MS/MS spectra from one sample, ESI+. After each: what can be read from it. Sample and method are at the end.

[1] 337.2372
intermediate (5–30 %): m/z 319.227 [C20H31O3+ loss of H2O] 259.205 [C18H27O+ loss of C2H6O3] 187.148 [C14H19+] 161.096 [C11H13O+]
dominant (> 30 %): m/z 337.237 [precursor] 301.216 [C20H29O2+ loss of 2 H2O] 258.198 [C18H26O+•] 229.159 199.148 185.132 [C14H17+]
Result: Ion C20H33O4+, likely [M+H]+ of C20H32O4; structure open. Eluted at 258 s.

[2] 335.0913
intermediate (5–30 %): m/z 307.096 [C19H15O4+ loss of CO] 293.081 [C18H13O4+ loss of C2H2O] 289.086 [C19H13O3+ loss of CH2O2] 275.071 [C18H11O3+ loss of C2H4O2] 274.097 247.075 [C17H11O2+ loss of C3H4O3]
dominant (> 30 %): m/z 335.091 [precursor] 317.081 [C20H13O4+ loss of H2O] 291.065 [C18H11O4+ loss of C2H4O] 265.086 [C17H13O3+ loss of C3H2O2]
Result: Composition C20H15O5+; not identified further. Eluted at 259 s.

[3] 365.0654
minor (≤ 5 %): m/z 321.076 [C19H13O5+ loss of CO2] 320.063 303.065 [C19H11O4+ loss of CH2O3] 293.081 [C18H13O4+ loss of C2O3] 290.057 275.070 [C18H11O3+ loss of C2H2O4]
intermediate (5–30 %): m/z 348.058 319.060 [C19H11O5+ loss of CH2O2]
dominant (> 30 %): m/z 365.065 [precursor] 347.055 [C20H11O6+ loss of H2O]
Result: Composition C20H13O7+; not identified further. Eluted at 260 s.

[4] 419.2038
minor (≤ 5 %): m/z 247.168 [C14H24NaO2+] 81.070 [C6H9+]
intermediate (5–30 %): m/z 402.196 383.182 363.112 362.104 317.172 [C17H26NaO4+] 248.170
dominant (> 30 %): m/z 419.204 [precursor] 401.194 [C21H30NaO6+ loss of H2O]
Result: Ion C21H32NaO7+, likely [M+Na]+ of C21H32O7; structure open. Eluted at 261 s.

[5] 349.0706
minor (≤ 5 %): m/z 332.063 302.057 263.070 109.101
intermediate (5–30 %): m/z 331.060 [C20H11O5+ loss of H2O] 321.075 [C19H13O5+ loss of CO] 304.068 289.049
dominant (> 30 %): m/z 349.070 [precursor] 303.065 [C19H11O4+ loss of CH2O2]
Result: Ion C20H13O6+, likely [M+H]+ of C20H12O6; structure open. Eluted at 263 s.
Structure candidates for C20H12O6 [M+H]+, most likely first: 0.18 O=c1ccc2c3c4c(c(O)cc3c3ccc(O)c1c3-2)C(O)C1OC1C=4O; 0.04 Daldinone B, O=C1C(O)c2c(O)cc3c(c2C2OC12)-c1ccc(O)c2c(O)ccc-3c12; 0.04 Altertoxin III, O=C1c2c(O)ccc3c2C(c2ccc(O)c4c2C3C2OC2C4=O)C2OC12; 0.04 O=C1c2c(O)ccc3c2C(C2OC12)C1c2c-3ccc(O)c2C(=O)C2OC21 (in silico); 0.70 none of these

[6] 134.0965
minor (≤ 5 %): m/z 117.069 [C9H9+ loss of NH3] 107.085 [C8H11+ loss of HCN] 107.049 106.073 93.070 [C7H9+ loss of C2H3N] 91.054 [C7H7+ loss of C2H5N] 79.054 [C6H7+ loss of C3H5N]
intermediate (5–30 %): m/z 119.073 [C8H9N+•] 105.070 [C8H9+ loss of CH3N]
dominant (> 30 %): m/z 134.096 [precursor]
Result: Composition C9H12N+; not identified further. Possibly formed in the source. Eluted at 263 s.

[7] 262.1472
intermediate (5–30 %): m/z 245.081 244.137 [C12H22NO2S+ loss of H2O] 218.089 217.086 120.048 [C4H10NOS+] 97.101 [C7H13+] 86.060 [C4H8NO+] 55.055 [C4H7+] 55.018 [C3H3O+]
dominant (> 30 %): m/z 125.096 [C8H13O+]
Result: Ion C12H24NO3S+, likely [M+H]+ of C12H23NO3S; structure open. Class: Fatty Acyls. Eluted at 264 s.

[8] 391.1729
intermediate (5–30 %): m/z 391.172 [precursor] 360.150 283.151 [C13H24NaO5+] 275.037 201.164 [C15H21+] 71.086 [C5H11+]
dominant (> 30 %): m/z 359.146 [C18H24NaO6+ loss of CH4O] 207.099 [C10H16NaO3+] 177.088 [C9H14NaO2+] 149.023 [C8H5O3+]
Result: Ion C19H28NaO7+, likely [M+Na]+ of C19H28O7; structure open. Eluted at 264 s.

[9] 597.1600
intermediate (5–30 %): m/z 597.161 [precursor] 561.138 [C30H25O11+ loss of 2 H2O] 501.118 [C28H21O9+ loss of C2H8O4] 489.154 [C28H25O8+] 403.156
dominant (> 30 %): m/z 579.149 [C30H27O12+ loss of H2O] 547.123 [C29H23O11+ loss of CH6O2] 443.151 273.076 [C15H13O5+] 231.065 [C13H11O4+]
Result: Ion C30H29O13+, likely [M+H]+ of C30H28O13; structure open. Eluted at 265 s.

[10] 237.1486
intermediate (5–30 %): m/z 197.081 196.096 195.138 [C12H19O2+ loss of C2H2O] 173.132 [C13H17+ loss of CH2O2 + H2O] 163.148 [C12H19+ loss of C2H2O3] 149.096 [C10H13O+ loss of C4H8O2] 135.080 [C9H11O+]
dominant (> 30 %): m/z 237.148 [precursor] 219.138 [C14H19O2+ loss of H2O] 191.143 [C13H19O+ loss of CH2O2]
Result: Composition C14H21O3+; not identified further. Eluted at 267 s.

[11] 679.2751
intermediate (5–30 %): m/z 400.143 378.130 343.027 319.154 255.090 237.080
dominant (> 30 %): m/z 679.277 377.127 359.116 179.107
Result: Unassigned. Eluted at 271 s.

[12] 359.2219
intermediate (5–30 %): m/z 359.223 [precursor] 342.043 309.185 [C21H25O2+ loss of CH6O2] 187.148 [C14H19+] 177.088 145.101 [C11H13+] 107.086 [C8H11+] 67.054 [C5H7+] 58.065
dominant (> 30 %): m/z 109.101 [C8H13+]
Result: Composition C22H31O4+; not identified further. Eluted at 271 s.

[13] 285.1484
intermediate (5–30 %): m/z 249.127 [C18H17O+ loss of 2 H2O] 239.143 [C17H19O+ loss of CH2O2] 225.127 [C16H17O+ loss of C2H4O2] 223.112 [C16H15O+ loss of C2H6O2] 221.133 [C17H17+ loss of CH2O2 + H2O] 161.096 [C11H13O+] 145.101 [C11H13+] 123.044 [C7H7O2+]
dominant (> 30 %): m/z 285.148 [precursor] 267.138 [C18H19O2+ loss of H2O]
Result: Composition C18H21O3+; not identified further. Eluted at 272 s.

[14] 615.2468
intermediate (5–30 %): m/z 615.245 [precursor] 597.237 [C36H32F3N2O3+ loss of H2O] 557.202 409.206 391.071 307.014
dominant (> 30 %): m/z 556.198 [C33H27F3N2O3+•] 434.207 392.078 339.183 [C21H25NO3+•]
Result: Level 4: C36H33F3N2O4 | [M+H]+. Eluted at 272 s.

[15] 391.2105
intermediate (5–30 %): m/z 373.201 [C22H29O5+ loss of H2O] 355.190 [C22H27O4+ loss of 2 H2O] 341.174 [C21H25O4+ loss of CH6O2] 323.164 [C21H23O3+ loss of CH8O3] 145.101 [C11H13+] 123.044 [C7H7O2+]
dominant (> 30 %): m/z 295.169 [C20H23O2+ loss of C2H8O4] 153.055 [C8H9O3+] 149.023 [C8H5O3+] 139.039 [C7H7O3+]
Result: Ion C22H31O6+, likely [M+H]+ of C22H30O6; structure open. Eluted at 274 s.

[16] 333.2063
intermediate (5–30 %): m/z 297.185 [C20H25O2+ loss of 2 H2O] 141.055 [C7H9O3+] 123.044 [C7H7O2+] 121.101 119.086 [C9H11+] 95.049 [C6H7O+]
dominant (> 30 %): m/z 315.195 [C20H27O3+ loss of H2O] 175.148 [C13H19+] 173.132 [C13H17+] 133.101 [C10H13+]
Result: Composition C20H29O4+; not identified further. Eluted at 274 s.

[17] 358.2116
intermediate (5–30 %): m/z 358.212 [precursor] 327.169 [C19H23N2O3+ loss of CH5N] 301.154 [C17H21N2O3+ loss of C3H7N] 188.071 [C11H10NO2+] 181.133 [C10H17N2O+] 171.149 [C9H19N2O+] 169.133 [C9H17N2O+] 91.054 [C7H7+]
dominant (> 30 %): m/z 132.081 [C9H10N+] 58.065 [C3H8N+]
Result: Ion formula probably C20H28N3O3+. Eluted at 275 s.

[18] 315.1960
intermediate (5–30 %): m/z 275.055 173.132 [C13H17+] 123.044 [C7H7O2+] 119.086 [C9H11+] 95.049 [C6H7O+]
dominant (> 30 %): m/z 315.195 [precursor] 297.185 [C20H25O2+ loss of H2O] 175.148 [C13H19+] 133.101 [C10H13+] 95.085 [C7H11+]
Result: Composition C20H27O3+; not identified further. Eluted at 279 s.

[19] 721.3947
intermediate (5–30 %): m/z 362.204 344.193 325.180 [C21H25O3+] 315.195 [C20H27O3+] 297.184 [C20H25O2+] 221.153 [C14H21O2+] 203.143 [C14H19O+] 123.044 [C7H7O2+]
dominant (> 30 %): m/z 361.201 [C21H29O5+] 343.190 [C21H27O4+]
Result: Composition C42H57O10+; not identified further. Eluted at 280 s.

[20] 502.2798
intermediate (5–30 %): m/z 485.277 [C28H39NO6+•] 466.259 [C28H36NO5+ loss of 2 H2O] 448.248 [C28H34NO4+ loss of 3 H2O] 283.205 [C20H27O+] 175.148 [C13H19+] 172.039 [C10H6NO2+] 146.060 [C9H8NO+]
dominant (> 30 %): m/z 502.281 [precursor] 484.269 [C28H38NO6+ loss of H2O] 190.050 [C10H8NO3+]
Result: Composition C28H40NO7+; not identified further. Eluted at 281 s.

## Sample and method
Species: Alternaria
Mass spectrometer: Q Exactive
Study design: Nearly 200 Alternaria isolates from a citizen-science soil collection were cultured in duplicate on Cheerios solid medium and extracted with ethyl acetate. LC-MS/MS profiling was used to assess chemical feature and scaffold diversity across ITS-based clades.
Time: 3 weeks
Method: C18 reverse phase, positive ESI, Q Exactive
Material: fungal culture extract
Extract: ethyl acetate
Data set: Chemical and Genetic Fungal Diversity
Tags: LCMS, ALTERNARIA
